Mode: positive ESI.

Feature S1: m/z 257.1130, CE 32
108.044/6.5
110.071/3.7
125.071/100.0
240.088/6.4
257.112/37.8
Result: Composition C11H17N2O5+; not identified further. Estimated probability 1.00. Retention 186 s.
Peak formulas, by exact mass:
- 108.044 C6H6NO+ (loss of C5H11NO4)
- 125.071 C6H9N2O+ (loss of C5H8O4)
- 257.112 C11H17N2O5+ precursor

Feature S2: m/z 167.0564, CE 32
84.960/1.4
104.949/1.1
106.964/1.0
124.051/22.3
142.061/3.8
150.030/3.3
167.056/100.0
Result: Likely formula C6H6N4O2 ([M+H]+, ion C6H7N4O2+). Estimated probability 0.95. Retention 186 s.
Peak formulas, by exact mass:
- 124.051 C5H6N3O+ (loss of HNCO)
- 150.030 C6H4N3O2+ (loss of NH3)
- 167.056 C6H7N4O2+ precursor
Possible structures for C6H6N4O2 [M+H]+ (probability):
- 7-methylxanthine, Cn1cnc2nc(O)nc(O)c21 (0.25)
- 8-Methylxanthine, Cc1nc2[nH]c(=O)[nH]c(=O)c2[nH]1 (0.09)
- 9-Methylxanthine, Cn1cnc2c(=O)[nH]c(=O)[nH]c21 (0.05)
- 5-amino-3-methylimidazo[4,5-d][1,3]oxazin-7-one, Cn1cnc2c(=O)oc(N)nc21 (0.03)
- other (0.58)

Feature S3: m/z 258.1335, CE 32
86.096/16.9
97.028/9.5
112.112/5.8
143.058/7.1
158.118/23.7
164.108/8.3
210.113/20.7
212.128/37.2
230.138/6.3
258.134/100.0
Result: Composition C12H20NO5+; not identified further. Estimated probability 0.96. Retention 187 s.
Peak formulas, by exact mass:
- 86.096 C5H12N+ (loss of C7H8O5)
- 97.028 C5H5O2+ (loss of C7H15NO3)
- 112.112 C7H14N+ (loss of C5H6O5)
- 158.118 C8H16NO2+ (loss of C4H4O3)
- 164.108 C10H14NO+ (loss of C2H6O4)
- 210.113 C11H16NO3+ (loss of CH4O2)
- 212.128 C11H18NO3+ (loss of CH2O2)
- 230.138 C11H20NO4+ (loss of CO)
- 258.134 C12H20NO5+ precursor

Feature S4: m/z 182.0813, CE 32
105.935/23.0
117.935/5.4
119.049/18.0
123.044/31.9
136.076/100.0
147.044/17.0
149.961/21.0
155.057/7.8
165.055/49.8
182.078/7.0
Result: C9H11NO3, seen as [M+H]+; assigned to Tyrosine, NC(Cc1ccc(O)cc1)C(=O)O. Class: Carboxylic acids and derivatives. Estimated probability 1.00. Retention 187 s.
Peak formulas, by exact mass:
- 119.049 C8H7O+ (loss of CH5NO2)
- 123.044 C7H7O2+ (loss of C2H5NO)
- 136.076 C8H10NO+ tyrosine immonium
- 147.044 C9H7O2+ (loss of H2O + NH3)
- 165.055 C9H9O3+ (loss of NH3)
Possible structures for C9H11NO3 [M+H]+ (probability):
- Tyrosine, NC(Cc1ccc(O)cc1)C(=O)O (1.00)
- other (0.00)

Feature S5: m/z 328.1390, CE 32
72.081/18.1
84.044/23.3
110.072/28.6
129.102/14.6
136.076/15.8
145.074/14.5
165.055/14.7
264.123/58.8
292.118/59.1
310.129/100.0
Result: Likely formula C15H21NO7 ([M+H]+, ion C15H22NO7+). Estimated probability 0.99. Retention 188 s.
Peak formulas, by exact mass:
- 72.081 C4H10N+
- 84.044 C4H6NO+
- 136.076 C8H10NO+ (loss of C7H12O6)
- 165.055 C9H9O3+ (loss of C6H13NO4)
- 264.123 C14H18NO4+ (loss of CH2O2 + H2O)
- 292.118 C15H18NO5+ (loss of 2 H2O)
- 310.129 C15H20NO6+ (loss of H2O)

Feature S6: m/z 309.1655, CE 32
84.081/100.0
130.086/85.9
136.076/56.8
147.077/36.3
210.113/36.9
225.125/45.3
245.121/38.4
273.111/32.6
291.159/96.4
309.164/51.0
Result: Likely formula C12H24N2O7 ([M+H]+, ion C12H25N2O7+). Estimated probability 0.95. Retention 188 s.
Peak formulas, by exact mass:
- 84.081 C5H10N+
- 130.086 C6H12NO2+ (loss of C6H13NO5)
- 136.076 C8H10NO+ (loss of C4H15NO6)
- 147.077 C5H11N2O3+ (loss of C7H14O4)
- 210.113 C11H16NO3+ (loss of CH9NO4)
- 309.164 C12H25N2O7+ precursor
Possible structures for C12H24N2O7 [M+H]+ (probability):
- fructosyl-lysine, NC(CCCCNCC(=O)C(O)C(O)C(O)CO)C(=O)O (0.21)
- NCCCCC(NCC1(O)OC(CO)C(O)C1O)C(=O)O (0.03)
- other (0.76)

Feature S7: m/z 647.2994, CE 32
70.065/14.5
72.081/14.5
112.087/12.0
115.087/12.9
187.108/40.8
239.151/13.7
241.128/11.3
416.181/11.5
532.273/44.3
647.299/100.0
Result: Likely formula C25H42N8O12 ([M+H]+, ion C25H43N8O12+). Estimated probability 0.99. Retention 188 s.
Peak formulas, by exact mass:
- 70.065 C4H8N+
- 72.081 C4H10N+
- 112.087 C5H10N3+
- 115.087 C5H11N2O+
- 187.108 C8H15N2O3+
- 239.151 C11H19N4O2+
- 241.128 C9H21O7+
- 532.273 C21H38N7O9+ (loss of C4H5NO3)
- 647.299 C25H43N8O12+ precursor
Possible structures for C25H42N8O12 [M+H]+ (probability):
- CC(C)C(NC(=O)C(N)CC(=O)O)C(=O)NC(CCCNC(=N)N)C(=O)NC(CCC(=O)O)C(=O)NC(CCC(=O)O)C(=O)O (in silico) (0.20)
- other (0.80)

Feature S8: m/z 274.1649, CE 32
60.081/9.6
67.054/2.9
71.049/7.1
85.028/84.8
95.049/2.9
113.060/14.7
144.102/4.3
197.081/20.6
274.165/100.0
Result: Level 3: CAR 6:1;O | C13H23NO5 | [M+H]+. Only the carbons, unsaturation and extra oxygens of the chain are known. Retention 189 s.
Peak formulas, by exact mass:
- 60.081 C3H10N+
- 71.049 C4H7O+
- 85.028 C4H5O2+ (loss of C9H19NO3)
- 113.060 C6H9O2+ (loss of C7H15NO3)
- 144.102 C7H14NO2+ (loss of C6H10O3)
- 197.081 C10H13O4+ (loss of C3H11NO)
- 274.165 C13H24NO5+ precursor

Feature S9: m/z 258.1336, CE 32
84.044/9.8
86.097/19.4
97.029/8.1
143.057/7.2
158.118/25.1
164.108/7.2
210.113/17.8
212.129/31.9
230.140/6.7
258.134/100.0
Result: Composition C12H20NO5+; not identified further. Estimated probability 0.96. Retention 191 s.
Peak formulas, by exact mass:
- 84.044 C4H6NO+ (loss of C8H14O4)
- 86.097 C5H12N+ (loss of C7H8O5)
- 97.029 C5H5O2+ (loss of C7H15NO3)
- 158.118 C8H16NO2+ (loss of C4H4O3)
- 164.108 C10H14NO+ (loss of C2H6O4)
- 210.113 C11H16NO3+ (loss of CH4O2)
- 212.129 C11H18NO3+ (loss of CH2O2)
- 258.134 C12H20NO5+ precursor

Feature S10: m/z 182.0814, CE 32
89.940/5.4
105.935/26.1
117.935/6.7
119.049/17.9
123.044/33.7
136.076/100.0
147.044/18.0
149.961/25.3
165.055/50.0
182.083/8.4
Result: C9H11NO3, seen as [M+H]+; assigned to Tyrosine, NC(Cc1ccc(O)cc1)C(=O)O. Estimated probability 1.00. Retention 192 s.
Peak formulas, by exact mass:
- 119.049 C8H7O+ (loss of CH5NO2)
- 123.044 C7H7O2+ (loss of C2H5NO)
- 136.076 C8H10NO+ tyrosine immonium
- 147.044 C9H7O2+ (loss of H2O + NH3)
- 165.055 C9H9O3+ (loss of NH3)
- 182.083 C9H12NO3+ precursor
Possible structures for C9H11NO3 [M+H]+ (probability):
- Tyrosine, NC(Cc1ccc(O)cc1)C(=O)O (1.00)
- other (0.00)

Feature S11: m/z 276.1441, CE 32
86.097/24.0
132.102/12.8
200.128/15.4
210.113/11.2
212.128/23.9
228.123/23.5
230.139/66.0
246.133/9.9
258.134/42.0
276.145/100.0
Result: Composition C12H22NO6+; not identified further. Estimated probability 1.00. Retention 192 s.
Peak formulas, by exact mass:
- 86.097 C5H12N+ (loss of C7H10O6)
- 132.102 C6H14NO2+ (loss of C6H8O4)
- 200.128 C10H18NO3+ (loss of C2H4O3)
- 210.113 C11H16NO3+ (loss of CH6O3)
- 212.128 C11H18NO3+ (loss of CH2O2 + H2O)
- 228.123 C11H18NO4+ (loss of CH4O2)
- 230.139 C11H20NO4+ (loss of CH2O2)
- 246.133 C11H20NO5+ (loss of CH2O)
- 258.134 C12H20NO5+ (loss of H2O)
- 276.145 C12H22NO6+ precursor

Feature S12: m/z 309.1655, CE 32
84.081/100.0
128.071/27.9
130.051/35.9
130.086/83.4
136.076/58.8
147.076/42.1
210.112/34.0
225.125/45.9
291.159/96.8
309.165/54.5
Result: Likely formula C12H24N2O7 ([M+H]+, ion C12H25N2O7+). Estimated probability 0.97. Retention 193 s.
Peak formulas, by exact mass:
- 84.081 C5H10N+
- 128.071 C6H10NO2+ (loss of C6H15NO5)
- 130.086 C6H12NO2+ (loss of C6H13NO5)
- 136.076 C8H10NO+ (loss of C4H15NO6)
- 147.076 C5H11N2O3+ (loss of C7H14O4)
- 210.112 C11H16NO3+ (loss of CH9NO4)
- 309.165 C12H25N2O7+ precursor
Possible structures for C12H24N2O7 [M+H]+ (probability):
- fructosyl-lysine, NC(CCCCNCC(=O)C(O)C(O)C(O)CO)C(=O)O (0.22)
- NCCCCC(NCC1(O)OC(CO)C(O)C1O)C(=O)O (0.03)
- other (0.75)

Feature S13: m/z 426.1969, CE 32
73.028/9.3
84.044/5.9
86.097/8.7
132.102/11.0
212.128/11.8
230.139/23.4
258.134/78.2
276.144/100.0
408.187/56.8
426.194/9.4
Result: Likely formula C17H31NO11 ([M+H]+, ion C17H32NO11+). Estimated probability 0.98. Retention 193 s.
Peak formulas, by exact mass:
- 73.028 C3H5O2+
- 84.044 C4H6NO+
- 86.097 C5H12N+
- 132.102 C6H14NO2+
- 212.128 C11H18NO3+
- 230.139 C11H20NO4+ (loss of C6H12O7)
- 258.134 C12H20NO5+ (loss of C5H12O6)
- 276.144 C12H22NO6+ (loss of C5H10O5)
- 408.187 C17H30NO10+ (loss of H2O)
- 426.194 C17H32NO11+ precursor

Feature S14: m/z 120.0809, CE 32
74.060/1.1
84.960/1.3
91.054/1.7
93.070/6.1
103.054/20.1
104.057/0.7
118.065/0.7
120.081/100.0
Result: Composition C8H10N+; not identified further. May be an in-source fragment. Estimated probability 1.00. Retention 193 s.
Peak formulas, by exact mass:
- 91.054 C7H7+ (loss of CH3N)
- 93.070 C7H9+ (loss of HCN)
- 103.054 C8H7+ (loss of NH3)
- 120.081 C8H10N+ precursor

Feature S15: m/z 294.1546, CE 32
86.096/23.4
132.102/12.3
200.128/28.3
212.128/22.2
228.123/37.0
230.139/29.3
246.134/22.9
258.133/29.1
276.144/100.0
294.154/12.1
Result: Likely formula C12H23NO7 ([M+H]+, ion C12H24NO7+). Estimated probability 0.98. Retention 194 s.
Peak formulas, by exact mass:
- 86.096 C5H12N+
- 132.102 C6H14NO2+ (loss of C6H10O5)
- 200.128 C10H18NO3+ (loss of C2H6O4)
- 212.128 C11H18NO3+ (loss of CH6O4)
- 228.123 C11H18NO4+ (loss of CH6O3)
- 230.139 C11H20NO4+ (loss of CH2O2 + H2O)
- 246.134 C11H20NO5+ (loss of CH4O2)
- 258.133 C12H20NO5+ (loss of 2 H2O)
- 276.144 C12H22NO6+ (loss of H2O)
- 294.154 C12H24NO7+ precursor

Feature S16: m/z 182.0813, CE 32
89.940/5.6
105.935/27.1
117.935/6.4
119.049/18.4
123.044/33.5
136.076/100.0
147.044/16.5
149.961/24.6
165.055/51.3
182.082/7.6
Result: C9H11NO3, seen as [M+H]+; assigned to Tyrosine, NC(Cc1ccc(O)cc1)C(=O)O. Estimated probability 1.00. Retention 196 s.
Peak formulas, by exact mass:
- 119.049 C8H7O+ (loss of CH5NO2)
- 123.044 C7H7O2+ (loss of C2H5NO)
- 136.076 C8H10NO+ tyrosine immonium
- 147.044 C9H7O2+ (loss of H2O + NH3)
- 165.055 C9H9O3+ (loss of NH3)
- 182.082 C9H12NO3+ precursor
Possible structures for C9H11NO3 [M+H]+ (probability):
- Tyrosine, NC(Cc1ccc(O)cc1)C(=O)O (1.00)
- other (0.00)

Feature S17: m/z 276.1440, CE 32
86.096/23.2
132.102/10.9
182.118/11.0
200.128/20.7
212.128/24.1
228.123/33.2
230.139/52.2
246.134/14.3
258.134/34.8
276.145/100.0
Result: Composition C12H22NO6+; not identified further. Estimated probability 1.00. Retention 196 s.
Peak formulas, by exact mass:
- 86.096 C5H12N+ (loss of C7H10O6)
- 132.102 C6H14NO2+ (loss of C6H8O4)
- 182.118 C10H16NO2+ (loss of C2H6O4)
- 200.128 C10H18NO3+ (loss of C2H4O3)
- 212.128 C11H18NO3+ (loss of CH2O2 + H2O)
- 228.123 C11H18NO4+ (loss of CH4O2)
- 230.139 C11H20NO4+ (loss of CH2O2)
- 246.134 C11H20NO5+ (loss of CH2O)
- 258.134 C12H20NO5+ (loss of H2O)
- 276.145 C12H22NO6+ precursor

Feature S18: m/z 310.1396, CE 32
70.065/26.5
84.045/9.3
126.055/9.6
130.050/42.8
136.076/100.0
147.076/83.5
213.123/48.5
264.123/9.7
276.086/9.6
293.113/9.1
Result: Composition C14H20N3O5+; not identified further. Estimated probability 0.95. Retention 196 s.
Peak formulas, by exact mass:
- 70.065 C4H8N+
- 84.045 C4H6NO+
- 126.055 C6H8NO2+ (loss of C8H12N2O3)
- 130.050 C5H8NO3+ (loss of C9H12N2O2)
- 136.076 C8H10NO+ (loss of C6H10N2O4)
- 147.076 C5H11N2O3+ (loss of C9H9NO2)
- 213.123 C10H17N2O3+ (loss of C4H3NO2)
- 293.113 C14H17N2O5+ (loss of NH3)

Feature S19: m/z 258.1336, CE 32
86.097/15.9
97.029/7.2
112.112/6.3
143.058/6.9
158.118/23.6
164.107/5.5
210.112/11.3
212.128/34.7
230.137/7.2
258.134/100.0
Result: Composition C12H20NO5+; not identified further. Estimated probability 0.96. Retention 196 s.
Peak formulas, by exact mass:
- 86.097 C5H12N+ (loss of C7H8O5)
- 97.029 C5H5O2+ (loss of C7H15NO3)
- 112.112 C7H14N+ (loss of C5H6O5)
- 158.118 C8H16NO2+ (loss of C4H4O3)
- 164.107 C10H14NO+ (loss of C2H6O4)
- 210.112 C11H16NO3+ (loss of CH4O2)
- 212.128 C11H18NO3+ (loss of CH2O2)
- 258.134 C12H20NO5+ precursor

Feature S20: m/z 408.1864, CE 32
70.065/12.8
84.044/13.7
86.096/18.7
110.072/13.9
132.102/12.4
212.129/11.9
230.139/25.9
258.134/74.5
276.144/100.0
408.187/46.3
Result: Composition C17H30NO10+; not identified further. Estimated probability 0.98. Retention 197 s.
Peak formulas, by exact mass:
- 70.065 C4H8N+
- 84.044 C4H6NO+
- 86.096 C5H12N+
- 132.102 C6H14NO2+
- 212.129 C11H18NO3+ (loss of C6H12O7)
- 230.139 C11H20NO4+ (loss of C6H10O6)
- 258.134 C12H20NO5+ (loss of C5H10O5)
- 276.144 C12H22NO6+ (loss of C5H8O4)
- 408.187 C17H30NO10+ precursor

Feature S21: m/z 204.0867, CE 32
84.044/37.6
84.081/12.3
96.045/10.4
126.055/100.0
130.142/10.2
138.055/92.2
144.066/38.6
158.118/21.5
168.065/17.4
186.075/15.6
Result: Composition C8H14NO5+; not identified further. Class: Organooxygen compounds. Estimated probability 1.00. Retention 198 s.
Peak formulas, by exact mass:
- 84.044 C4H6NO+ (loss of C4H8O4)
- 84.081 C5H10N+ (loss of C3H4O5)
- 96.045 C5H6NO+ (loss of C3H8O4)
- 126.055 C6H8NO2+ (loss of C2H6O3)
- 138.055 C7H8NO2+ (loss of CH6O3)
- 144.066 C6H10NO3+ (loss of C2H4O2)
- 168.065 C8H10NO3+ (loss of 2 H2O)
- 186.075 C8H12NO4+ (loss of H2O)

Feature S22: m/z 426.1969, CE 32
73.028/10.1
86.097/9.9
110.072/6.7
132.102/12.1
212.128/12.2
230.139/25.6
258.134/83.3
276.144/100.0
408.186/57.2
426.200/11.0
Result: Likely formula C17H31NO11 ([M+H]+, ion C17H32NO11+). Estimated probability 0.98. Retention 198 s.
Peak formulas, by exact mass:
- 73.028 C3H5O2+
- 86.097 C5H12N+
- 132.102 C6H14NO2+
- 212.128 C11H18NO3+
- 230.139 C11H20NO4+ (loss of C6H12O7)
- 258.134 C12H20NO5+ (loss of C5H12O6)
- 276.144 C12H22NO6+ (loss of C5H10O5)
- 408.186 C17H30NO10+ (loss of H2O)
- 426.200 C17H32NO11+ precursor

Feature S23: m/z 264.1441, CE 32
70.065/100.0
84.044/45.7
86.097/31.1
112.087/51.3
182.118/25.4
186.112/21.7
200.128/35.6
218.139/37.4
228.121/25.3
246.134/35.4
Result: Composition C11H22NO6+; not identified further. Estimated probability 0.94. Retention 198 s.
Peak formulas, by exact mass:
- 70.065 C4H8N+ (loss of C7H14O6)
- 84.044 C4H6NO+ (loss of C7H16O5)
- 86.097 C5H12N+ (loss of C6H10O6)
- 182.118 C10H16NO2+ (loss of CH6O4)
- 186.112 C9H16NO3+ (loss of C2H6O3)
- 200.128 C10H18NO3+ (loss of CH2O2 + H2O)
- 218.139 C10H20NO4+ (loss of CH2O2)
- 246.134 C11H20NO5+ (loss of H2O)

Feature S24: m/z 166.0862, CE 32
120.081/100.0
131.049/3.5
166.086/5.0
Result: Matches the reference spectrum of Phenylalanine. Formula C9H11NO2, ion [M+H]+, structure NC(Cc1ccccc1)C(=O)O. Retention 200 s.
Peak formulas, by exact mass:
- 120.081 C8H10N+ (loss of CH2O2)
- 131.049 C9H7O+ (loss of H2O + NH3)
- 166.086 C9H12NO2+ precursor

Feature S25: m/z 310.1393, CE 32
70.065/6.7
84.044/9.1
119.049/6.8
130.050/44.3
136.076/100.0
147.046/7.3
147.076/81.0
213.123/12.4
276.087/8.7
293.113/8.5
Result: Composition C14H20N3O5+; not identified further. Estimated probability 1.00. Retention 200 s.
Peak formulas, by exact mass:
- 70.065 C4H8N+
- 84.044 C4H6NO+
- 119.049 C8H7O+ (loss of C6H13N3O4)
- 130.050 C5H8NO3+ (loss of C9H12N2O2)
- 136.076 C8H10NO+ (loss of C6H10N2O4)
- 147.076 C5H11N2O3+ (loss of C9H9NO2)
- 213.123 C10H17N2O3+ (loss of C4H3NO2)
- 293.113 C14H17N2O5+ (loss of NH3)

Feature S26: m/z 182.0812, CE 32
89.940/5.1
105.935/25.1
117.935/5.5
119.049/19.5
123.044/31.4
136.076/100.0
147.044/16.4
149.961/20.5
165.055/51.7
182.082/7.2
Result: C9H11NO3, seen as [M+H]+; assigned to Tyrosine, NC(Cc1ccc(O)cc1)C(=O)O. Estimated probability 1.00. Retention 201 s.
Peak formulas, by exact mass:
- 119.049 C8H7O+ (loss of CH5NO2)
- 123.044 C7H7O2+ (loss of C2H5NO)
- 136.076 C8H10NO+ tyrosine immonium
- 147.044 C9H7O2+ (loss of H2O + NH3)
- 165.055 C9H9O3+ (loss of NH3)
- 182.082 C9H12NO3+ precursor
Possible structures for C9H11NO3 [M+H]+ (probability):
- Tyrosine, NC(Cc1ccc(O)cc1)C(=O)O (1.00)
- other (0.00)

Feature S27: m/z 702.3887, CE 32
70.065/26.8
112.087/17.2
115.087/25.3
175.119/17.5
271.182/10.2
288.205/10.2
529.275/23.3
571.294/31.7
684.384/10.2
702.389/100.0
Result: Likely formula C28H51N11O10 ([M+H]+, ion C28H52N11O10+). Class: Polypeptides. Estimated probability 1.00. Retention 203 s.
Peak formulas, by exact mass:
- 70.065 C4H8N+
- 112.087 C5H10N3+
- 115.087 C5H11N2O+
- 175.119 C6H15N4O2+
- 271.182 C17H23N2O+
- 571.294 C22H39N10O8+ (loss of C6H13NO2)
- 702.389 C28H52N11O10+ precursor
Possible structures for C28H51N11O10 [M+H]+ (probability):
- CCC(C)C(NC(=O)C(CCCNC(=N)N)NC(=O)C(CCCNC(=N)N)NC(=O)C(CCC(=O)O)NC(=O)C(N)CCC(=O)O)C(=O)O (in silico) (0.07)
- CC(C)CC(NC(=O)C(CCCNC(=N)N)NC(=O)C(CCCNC(=N)N)NC(=O)C(CCC(=O)O)NC(=O)C(N)CCC(=O)O)C(=O)O (in silico) (0.05)
- other (0.88)

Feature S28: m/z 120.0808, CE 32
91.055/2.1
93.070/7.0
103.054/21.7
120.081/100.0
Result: Composition C8H10N+; not identified further. May be an in-source fragment. Estimated probability 1.00. Retention 204 s.
Peak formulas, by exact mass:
- 91.055 C7H7+ (loss of CH3N)
- 93.070 C7H9+ (loss of HCN)
- 103.054 C8H7+ (loss of NH3)
- 120.081 C8H10N+ precursor

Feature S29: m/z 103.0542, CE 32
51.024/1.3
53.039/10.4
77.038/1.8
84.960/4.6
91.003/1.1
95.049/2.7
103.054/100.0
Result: Composition C8H7+; not identified further. May be an in-source fragment. Estimated probability 0.90. Retention 204 s.
Peak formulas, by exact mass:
- 51.024 C4H3+ (loss of C4H4)
- 53.039 C4H5+ (loss of C4H2)
- 77.038 C6H5+ (loss of C2H2)
- 103.054 C8H7+ precursor

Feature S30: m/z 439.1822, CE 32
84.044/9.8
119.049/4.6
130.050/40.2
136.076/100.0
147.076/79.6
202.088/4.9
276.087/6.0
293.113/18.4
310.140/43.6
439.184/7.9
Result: Likely formula C19H26N4O8 ([M+H]+, ion C19H27N4O8+). Estimated probability 1.00. Retention 204 s.
Peak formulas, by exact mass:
- 84.044 C4H6NO+
- 119.049 C8H7O+
- 130.050 C5H8NO3+
- 136.076 C8H10NO+
- 147.076 C5H11N2O3+
- 276.087 C14H14NO5+ (loss of C5H13N3O3)
- 293.113 C14H17N2O5+ (loss of C5H10N2O3)
- 310.140 C14H20N3O5+ (loss of C5H7NO3)
- 439.184 C19H27N4O8+ precursor
Possible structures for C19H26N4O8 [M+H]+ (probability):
- NC(=O)CCC(NC(=O)C(Cc1ccc(O)cc1)NC(=O)CCC(N)C(=O)O)C(=O)O (in silico) (0.22)
- other (0.78)

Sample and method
Sample origin: Homo sapiens
Instrument: Thermo Q Exactive HF-X Orbitrap
Study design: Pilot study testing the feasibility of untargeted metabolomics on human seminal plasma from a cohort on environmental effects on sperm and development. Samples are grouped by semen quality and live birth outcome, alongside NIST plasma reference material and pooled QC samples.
Birth outcome: Not-live birth
Clinical group: low semen quality
Material: seminal plasma
Sample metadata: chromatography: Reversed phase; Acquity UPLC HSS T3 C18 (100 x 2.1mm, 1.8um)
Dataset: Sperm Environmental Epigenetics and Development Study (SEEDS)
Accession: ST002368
